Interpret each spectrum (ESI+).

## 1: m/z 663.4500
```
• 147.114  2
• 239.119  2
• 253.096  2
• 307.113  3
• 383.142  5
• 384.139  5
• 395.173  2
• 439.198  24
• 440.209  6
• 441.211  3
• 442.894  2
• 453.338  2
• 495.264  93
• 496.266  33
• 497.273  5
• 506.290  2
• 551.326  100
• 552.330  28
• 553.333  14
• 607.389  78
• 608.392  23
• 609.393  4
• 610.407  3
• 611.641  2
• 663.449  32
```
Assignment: Level 2: Tris(2,4-di-tert-butylphenyl)phosphate | C42H63O4P | [M+H]+ | CC(C)(C)c1ccc(OP(=O)(Oc2ccc(C(C)(C)C)cc2C(C)(C)C)Oc2ccc(C(C)(C)C)cc2C(C)(C)C)c(C(C)(C)C)c1. (Organic acids and derivatives / Organic phosphoric acids and derivatives). RT = 12.1 min.
Annotated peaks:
  383.142: C22H24O4P+
  495.264: C30H40O4P+ loss of C12H24
  551.326: C34H48O4P+ loss of C8H16
  607.389: C38H56O4P+ loss of C4H8
  663.449: precursor

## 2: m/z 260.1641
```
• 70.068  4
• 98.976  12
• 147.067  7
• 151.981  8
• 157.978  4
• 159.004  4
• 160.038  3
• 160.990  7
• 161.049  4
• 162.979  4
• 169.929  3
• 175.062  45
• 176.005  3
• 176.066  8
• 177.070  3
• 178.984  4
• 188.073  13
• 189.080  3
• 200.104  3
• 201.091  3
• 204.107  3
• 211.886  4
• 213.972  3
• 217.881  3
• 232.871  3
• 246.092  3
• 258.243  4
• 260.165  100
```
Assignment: Ion C16H22NO2+, likely [M+H]+ of C16H21NO2; structure open. Likely class: Quinolines and derivatives. RT = 13.2 min.
Ranked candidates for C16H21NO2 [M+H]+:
  2-heptyl-3-hydroxy-4(1H)-Quinolone, CCCCCCCc1nc2ccccc2c(O)c1O (16%)
  none of these (84%)
Annotated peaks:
  160.038: C9H6NO2+ loss of C7H16
  201.091: C13H13O2+ loss of C3H9N
  260.165: precursor

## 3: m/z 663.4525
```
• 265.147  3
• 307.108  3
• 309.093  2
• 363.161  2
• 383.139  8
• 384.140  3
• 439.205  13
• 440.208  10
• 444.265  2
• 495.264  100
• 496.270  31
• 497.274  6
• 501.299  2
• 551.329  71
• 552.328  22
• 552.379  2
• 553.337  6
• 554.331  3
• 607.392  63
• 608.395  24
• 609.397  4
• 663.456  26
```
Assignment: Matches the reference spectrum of Tris(2,4-di-tert-butylphenyl)phosphate. Formula C42H63O4P, ion [M+H]+, structure CC(C)(C)c1ccc(OP(=O)(Oc2ccc(C(C)(C)C)cc2C(C)(C)C)Oc2ccc(C(C)(C)C)cc2C(C)(C)C)c(C(C)(C)C)c1. Class: Organic acids and derivatives > Organic phosphoric acids and derivatives. RT = 12.0 min.
Annotated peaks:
  383.139: C22H24O4P+
  439.205: C26H32O4P+
  495.264: C30H40O4P+ loss of C12H24
  551.329: C34H48O4P+ loss of C8H16
  607.392: C38H56O4P+ loss of C4H8
  663.456: precursor

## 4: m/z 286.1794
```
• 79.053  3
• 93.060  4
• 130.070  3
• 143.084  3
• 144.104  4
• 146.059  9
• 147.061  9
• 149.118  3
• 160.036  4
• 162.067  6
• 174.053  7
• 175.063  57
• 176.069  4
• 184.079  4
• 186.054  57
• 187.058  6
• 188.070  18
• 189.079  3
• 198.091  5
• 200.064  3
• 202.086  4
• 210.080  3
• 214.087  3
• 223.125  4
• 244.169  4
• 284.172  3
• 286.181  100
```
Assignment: Ion C18H24NO2+, likely [M+H]+ of C18H23NO2; structure open. Likely class: Quinolines and derivatives. RT = 11.3 min.
Ranked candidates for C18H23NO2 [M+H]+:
  1-hydroxy-2-(non-1-en-1-yl)quinolin-4-one, CCCCCCCC=Cc1cc(=O)c2ccccc2n1O (30%)
  CCCCCCCC=Cc1[nH]c2ccccc2c(=O)c1O (in silico) (12%)
  none of these (58%)
Annotated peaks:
  79.053: C6H7+
  146.059: C9H8NO+ loss of C9H16O
  174.053: C10H8NO2+ loss of C8H16
  176.069: C10H10NO2+ loss of C8H14
  186.054: C11H8NO2+ loss of C7H16
  188.070: C11H10NO2+ loss of C7H14
  198.091: C13H12NO+ loss of C5H12O
  202.086: C12H12NO2+ loss of C6H12
  214.087: C13H12NO2+ loss of C5H12
  244.169: C16H22NO+ loss of C2H2O
  286.181: precursor

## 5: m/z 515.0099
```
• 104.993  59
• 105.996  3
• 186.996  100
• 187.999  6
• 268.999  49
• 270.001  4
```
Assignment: C13H19BrF3N2O11+ fits the precursor and fragments; [M+H]+ of C13H18BrF3N2O11. Structure not assigned. RT = 12.7 min

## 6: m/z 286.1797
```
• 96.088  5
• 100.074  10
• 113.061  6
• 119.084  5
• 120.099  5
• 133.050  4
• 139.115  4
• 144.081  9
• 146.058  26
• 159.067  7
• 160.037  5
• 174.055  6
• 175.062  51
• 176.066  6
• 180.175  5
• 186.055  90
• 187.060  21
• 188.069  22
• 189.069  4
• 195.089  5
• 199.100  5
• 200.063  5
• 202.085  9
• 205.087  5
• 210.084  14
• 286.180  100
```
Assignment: Ion C18H24NO2+, likely [M+H]+ of C18H23NO2; structure open. Likely class: Quinolines and derivatives. RT = 11.6 min.
Ranked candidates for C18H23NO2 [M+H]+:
  1-hydroxy-2-(non-1-en-1-yl)quinolin-4-one, CCCCCCCC=Cc1cc(=O)c2ccccc2n1O (30%)
  CCCCCCCC=Cc1[nH]c2ccccc2c(=O)c1O (in silico) (12%)
  none of these (58%)
Annotated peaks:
  119.084: C9H11+ loss of C9H13NO2
  144.081: C10H10N+ loss of C8H14O2
  174.055: C10H8NO2+ loss of C8H16
  186.055: C11H8NO2+ loss of C7H16
  188.069: C11H10NO2+ loss of C7H14
  202.085: C12H12NO2+ loss of C6H12
  286.180: precursor

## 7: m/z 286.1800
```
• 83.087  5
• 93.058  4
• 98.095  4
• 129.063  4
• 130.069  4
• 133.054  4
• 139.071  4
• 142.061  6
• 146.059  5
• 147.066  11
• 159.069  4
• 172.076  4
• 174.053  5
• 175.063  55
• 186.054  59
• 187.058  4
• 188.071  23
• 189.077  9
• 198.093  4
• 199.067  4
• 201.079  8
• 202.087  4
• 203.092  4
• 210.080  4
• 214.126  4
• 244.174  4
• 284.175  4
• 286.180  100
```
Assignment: Ion C18H24NO2+, likely [M+H]+ of C18H23NO2; structure open. Likely class: Quinolines and derivatives. RT = 11.3 min.
Ranked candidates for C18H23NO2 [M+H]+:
  1-hydroxy-2-(non-1-en-1-yl)quinolin-4-one, CCCCCCCC=Cc1cc(=O)c2ccccc2n1O (30%)
  CCCCCCCC=Cc1[nH]c2ccccc2c(=O)c1O (in silico) (12%)
  none of these (58%)
Annotated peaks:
  98.095: C6H12N+ loss of C12H12O2
  146.059: C9H8NO+ loss of C9H16O
  172.076: C11H10NO+ loss of C7H14O
  174.053: C10H8NO2+ loss of C8H16
  186.054: C11H8NO2+ loss of C7H16
  188.071: C11H10NO2+ loss of C7H14
  202.087: C12H12NO2+ loss of C6H12

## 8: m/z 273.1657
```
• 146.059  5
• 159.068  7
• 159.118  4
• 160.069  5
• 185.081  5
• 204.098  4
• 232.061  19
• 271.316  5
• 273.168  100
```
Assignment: Not annotated. RT = 11.8 min

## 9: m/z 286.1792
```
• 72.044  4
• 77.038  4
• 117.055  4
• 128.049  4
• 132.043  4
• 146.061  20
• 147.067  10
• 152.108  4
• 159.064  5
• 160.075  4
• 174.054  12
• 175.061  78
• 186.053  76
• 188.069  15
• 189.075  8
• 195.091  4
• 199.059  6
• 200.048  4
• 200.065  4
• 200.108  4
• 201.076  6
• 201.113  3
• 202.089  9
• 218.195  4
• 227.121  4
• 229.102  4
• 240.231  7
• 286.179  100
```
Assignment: Ion C18H24NO2+, likely [M+H]+ of C18H23NO2; structure open. Likely class: Quinolines and derivatives. RT = 11.3 min.
Ranked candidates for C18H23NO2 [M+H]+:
  1-hydroxy-2-(non-1-en-1-yl)quinolin-4-one, CCCCCCCC=Cc1cc(=O)c2ccccc2n1O (30%)
  CCCCCCCC=Cc1[nH]c2ccccc2c(=O)c1O (in silico) (12%)
  none of these (58%)
Annotated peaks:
  72.044: C3H6NO+
  77.038: C6H5+
  128.049: C9H6N+ loss of C9H18O2
  132.043: C8H6NO+ loss of C10H18O
  152.108: C9H14NO+ loss of C9H10O
  160.075: C10H10NO+ loss of C8H14O
  174.054: C10H8NO2+ loss of C8H16
  186.053: C11H8NO2+ loss of C7H16
  200.108: C13H14NO+ loss of C5H10O
  286.179: precursor

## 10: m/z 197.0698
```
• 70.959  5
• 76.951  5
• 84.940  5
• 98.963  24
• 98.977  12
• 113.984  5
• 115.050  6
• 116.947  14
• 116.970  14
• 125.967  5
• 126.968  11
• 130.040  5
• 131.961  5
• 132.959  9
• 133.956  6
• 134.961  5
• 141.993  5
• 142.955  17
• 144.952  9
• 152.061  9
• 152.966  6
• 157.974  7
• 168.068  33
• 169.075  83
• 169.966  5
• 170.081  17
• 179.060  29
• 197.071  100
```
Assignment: Ion C12H9N2O+, likely [M+H]+ of C12H8N2O; structure open. RT = 13.3 min.
Ranked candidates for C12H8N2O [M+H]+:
  2-Phenazinol, O=c1ccc2nc3ccccc3[nH]c-2c1 (34%)
  7H-1,7-phenanthrolin-4-one, O=c1ccnc2c1ccc1[nH]cccc12 (4%)
  none of these (62%)
Annotated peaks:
  169.075: C11H9N2+ loss of CO
  179.060: C12H7N2+ loss of H2O
  197.071: precursor

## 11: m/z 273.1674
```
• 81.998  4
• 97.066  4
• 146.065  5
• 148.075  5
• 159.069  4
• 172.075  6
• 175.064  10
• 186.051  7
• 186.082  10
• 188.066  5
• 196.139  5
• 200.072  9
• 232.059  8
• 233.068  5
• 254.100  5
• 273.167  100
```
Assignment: No annotation. RT = 11.2 min

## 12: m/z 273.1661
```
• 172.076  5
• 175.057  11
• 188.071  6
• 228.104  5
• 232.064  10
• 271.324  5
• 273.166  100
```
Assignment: No confident match or formula. RT = 11.5 min

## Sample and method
Organism: Pseudomonas aeruginosa
Instrument: impact
Porcine gastric mucin % w/v: 0.5
Strain: PAO1
Medium: SCFM3 artificial sputum medium
Setting: static 24-well plate, 37 C
Time: 72 h
Dataset: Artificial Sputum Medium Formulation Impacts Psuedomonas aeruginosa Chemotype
Tags: artificial sputum medium, ASM, Biofilm
